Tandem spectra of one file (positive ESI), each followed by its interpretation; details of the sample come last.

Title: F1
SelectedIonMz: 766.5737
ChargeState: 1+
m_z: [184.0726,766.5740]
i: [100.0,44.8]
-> ether phosphatidylcholine; PC O-36:5; C44H80NO7P; [M+H]+.

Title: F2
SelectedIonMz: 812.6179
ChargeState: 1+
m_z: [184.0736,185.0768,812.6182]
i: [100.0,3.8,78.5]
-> Ion C46H87NO8P+, likely [M+H]+ of C46H86NO8P; structure open. Likely class: Glycerophospholipids.

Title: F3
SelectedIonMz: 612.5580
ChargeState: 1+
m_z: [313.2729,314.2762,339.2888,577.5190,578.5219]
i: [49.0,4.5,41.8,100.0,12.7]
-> Fragments: 577.5190 C37H69O4+, 339.2888 C21H39O3+, 313.2729 C19H37O3+. DG 16:0_18:1, C37H70O5, [M+NH4]+; diacylglycerol by its class-specific fragments.

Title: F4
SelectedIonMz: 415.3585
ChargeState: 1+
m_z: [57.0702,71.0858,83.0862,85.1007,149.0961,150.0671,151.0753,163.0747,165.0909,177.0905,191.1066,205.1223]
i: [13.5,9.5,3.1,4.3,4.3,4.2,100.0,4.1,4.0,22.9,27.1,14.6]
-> The ion is C28H47O2+.
Chance of each structure for C28H46O2 [M+H]+: 15% CC(C)=CCCC(C)CCCC(C)CCCC1(C)CCc2cc(O)c(C)c(C)c2O1; 7% CC(C)=CCCC(C)CCCC(C)CCCC1(C)CCc2c(C)c(O)cc(C)c2O1; 78% none of these

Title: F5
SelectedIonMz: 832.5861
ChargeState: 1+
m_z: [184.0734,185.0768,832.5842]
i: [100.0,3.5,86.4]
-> Ion C48H83NO8P+, likely [M+H]+ of C48H82NO8P; structure open. Likely class: Glycerophospholipids.

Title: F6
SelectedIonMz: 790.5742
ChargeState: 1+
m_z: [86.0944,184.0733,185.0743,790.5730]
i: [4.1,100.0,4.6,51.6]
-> Level 3: PC O-38:7 | C46H80NO7P | [M+H]+.

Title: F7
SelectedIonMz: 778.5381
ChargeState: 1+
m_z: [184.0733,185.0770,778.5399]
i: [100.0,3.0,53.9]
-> Fragments are those of a phosphatidylcholine. Mass fits PC 36:6, C44H76NO8P, as [M+H]+.

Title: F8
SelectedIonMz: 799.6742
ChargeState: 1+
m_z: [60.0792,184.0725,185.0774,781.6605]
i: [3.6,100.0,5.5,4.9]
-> sphingomyelin; SM 41:2;O2; C46H91N2O6P; [M+H]+.

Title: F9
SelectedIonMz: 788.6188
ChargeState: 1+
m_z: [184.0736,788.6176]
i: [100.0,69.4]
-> Ion C44H87NO8P+, likely [M+H]+ of C44H86NO8P; structure open. Likely class: Glycerophospholipids.

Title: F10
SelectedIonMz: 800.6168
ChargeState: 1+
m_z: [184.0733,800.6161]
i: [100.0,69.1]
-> Ion C45H87NO8P+, likely [M+H]+ of C45H86NO8P; structure open. Likely class: Glycerophospholipids.

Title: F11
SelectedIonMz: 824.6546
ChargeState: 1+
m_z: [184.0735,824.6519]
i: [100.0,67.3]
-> [M+H]+ of PC O-40:4, C48H90NO7P.

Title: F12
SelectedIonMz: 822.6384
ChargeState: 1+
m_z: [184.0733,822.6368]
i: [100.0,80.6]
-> ether phosphatidylcholine; PC O-40:5; C48H88NO7P; [M+H]+.

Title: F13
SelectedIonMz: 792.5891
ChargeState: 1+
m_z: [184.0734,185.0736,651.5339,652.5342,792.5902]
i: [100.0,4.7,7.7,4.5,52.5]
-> [M+H]+ of PC O-38:6, C46H82NO7P (rule-based lipid annotation).

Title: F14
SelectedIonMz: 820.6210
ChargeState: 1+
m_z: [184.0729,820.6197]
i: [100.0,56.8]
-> Lipid: PC O-40:6 (C48H86NO7P, [M+H]+).

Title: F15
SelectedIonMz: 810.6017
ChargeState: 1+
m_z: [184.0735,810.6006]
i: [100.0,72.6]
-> [M+H]+ of PC 38:4, C46H84NO8P.

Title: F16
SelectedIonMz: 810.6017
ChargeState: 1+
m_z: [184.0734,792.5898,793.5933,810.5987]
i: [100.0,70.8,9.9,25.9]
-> Fragments: 792.5898 C46H83NO7P+, 184.0734 C5H15NO4P+. Fragments are those of a phosphatidylcholine. Mass fits PC 38:4, C46H84NO8P, as [M+H]+.

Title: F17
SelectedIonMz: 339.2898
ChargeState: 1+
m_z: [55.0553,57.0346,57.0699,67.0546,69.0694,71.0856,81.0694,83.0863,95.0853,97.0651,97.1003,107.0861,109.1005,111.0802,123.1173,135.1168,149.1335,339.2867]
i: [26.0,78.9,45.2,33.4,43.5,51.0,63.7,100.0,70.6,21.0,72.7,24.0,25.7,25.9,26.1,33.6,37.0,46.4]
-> Fragments: 97.1003 C7H13+, 95.0853 C7H11+, 83.0863 C6H11+, 81.0694 C6H9+. The ion is C21H39O3+. Likely class: Glycerolipids.

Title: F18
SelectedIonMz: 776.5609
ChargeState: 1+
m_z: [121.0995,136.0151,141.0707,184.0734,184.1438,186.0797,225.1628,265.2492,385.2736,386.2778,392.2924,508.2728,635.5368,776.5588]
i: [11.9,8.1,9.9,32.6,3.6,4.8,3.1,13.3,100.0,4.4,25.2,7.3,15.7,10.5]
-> Fragment formulas: 392.2924 C20H43NO4P+, 385.2736 C25H37O3+, 184.0734 C5H15NO4P+, 141.0707 C11H9+. The ion is C45H79NO7P+. Likely class: Glycerophospholipids.

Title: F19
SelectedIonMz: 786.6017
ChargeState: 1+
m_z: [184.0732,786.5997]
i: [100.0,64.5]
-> The ion is C44H85NO8P+. Likely class: Glycerophospholipids.

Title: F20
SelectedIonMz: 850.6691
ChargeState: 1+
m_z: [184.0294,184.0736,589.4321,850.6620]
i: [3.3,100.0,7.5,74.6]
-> Lipid: PC O-42:5 (C50H92NO7P, [M+H]+). Only the total of carbons and double bonds is known.

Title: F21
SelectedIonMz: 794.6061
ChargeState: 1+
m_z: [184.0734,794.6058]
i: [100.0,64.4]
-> Lipid: PC O-38:5 (C46H84NO7P, [M+H]+). Sum composition; the individual chains are not resolved.

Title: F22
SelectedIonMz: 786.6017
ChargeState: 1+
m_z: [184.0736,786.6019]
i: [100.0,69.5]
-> The ion is C44H85NO8P+. Likely class: Glycerophospholipids.

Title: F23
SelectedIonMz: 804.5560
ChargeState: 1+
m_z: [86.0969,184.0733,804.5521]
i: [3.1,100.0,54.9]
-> [M+H]+ of PC 38:7, C46H78NO8P.

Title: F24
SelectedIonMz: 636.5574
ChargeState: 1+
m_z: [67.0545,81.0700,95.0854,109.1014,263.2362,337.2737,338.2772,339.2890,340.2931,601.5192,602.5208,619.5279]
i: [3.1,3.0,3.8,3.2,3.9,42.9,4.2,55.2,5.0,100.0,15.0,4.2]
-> Fragments are those of a diacylglycerol. Mass fits DG 18:1_18:2, C39H70O5, as [M+NH4]+. Double-bond positions are not determined.

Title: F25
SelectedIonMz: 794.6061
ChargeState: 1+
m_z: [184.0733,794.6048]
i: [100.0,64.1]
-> Lipid: PC O-38:5 (C46H84NO7P, [M+H]+).

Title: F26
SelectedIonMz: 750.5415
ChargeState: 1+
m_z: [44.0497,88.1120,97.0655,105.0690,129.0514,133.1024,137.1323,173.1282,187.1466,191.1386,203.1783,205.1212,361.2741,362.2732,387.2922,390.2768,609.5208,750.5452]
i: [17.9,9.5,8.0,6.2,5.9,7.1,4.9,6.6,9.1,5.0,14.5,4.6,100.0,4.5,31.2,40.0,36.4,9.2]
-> Ion C43H77NO7P+, likely [M+H]+ of C43H76NO7P; structure open. Likely class: Glycerophospholipids.

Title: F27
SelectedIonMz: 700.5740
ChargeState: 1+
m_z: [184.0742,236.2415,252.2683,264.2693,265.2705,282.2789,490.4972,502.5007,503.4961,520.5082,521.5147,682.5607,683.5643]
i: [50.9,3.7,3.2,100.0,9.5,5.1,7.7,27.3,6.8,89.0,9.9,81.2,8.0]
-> Fragments are those of a hexosylceramide. Mass fits HexCer 18:1;O2/16:0, C40H77NO8, as [M+H]+.

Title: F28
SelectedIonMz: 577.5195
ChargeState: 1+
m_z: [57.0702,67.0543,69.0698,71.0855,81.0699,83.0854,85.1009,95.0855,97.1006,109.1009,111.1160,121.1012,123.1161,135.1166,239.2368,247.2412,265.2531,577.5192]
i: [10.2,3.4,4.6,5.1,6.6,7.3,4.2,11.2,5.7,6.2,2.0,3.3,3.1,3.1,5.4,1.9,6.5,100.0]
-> Fragment formulas: 95.0855 C7H11+, 83.0854 C6H11+, 57.0702 C4H9+. The ion is C37H69O4+. Likely class: Glycerolipids.

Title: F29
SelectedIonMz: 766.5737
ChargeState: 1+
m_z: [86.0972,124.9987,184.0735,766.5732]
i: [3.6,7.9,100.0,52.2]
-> Assigned ions: 184.0735 C5H15NO4P+, 124.9987 C2H6O4P+. [M+H]+ of PC O-36:5, C44H80NO7P (rule-based lipid annotation).

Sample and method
Source: Homo sapiens
Instrument: 6545 Q-TOF LC/MS
Dose: 10 uL injection
Project: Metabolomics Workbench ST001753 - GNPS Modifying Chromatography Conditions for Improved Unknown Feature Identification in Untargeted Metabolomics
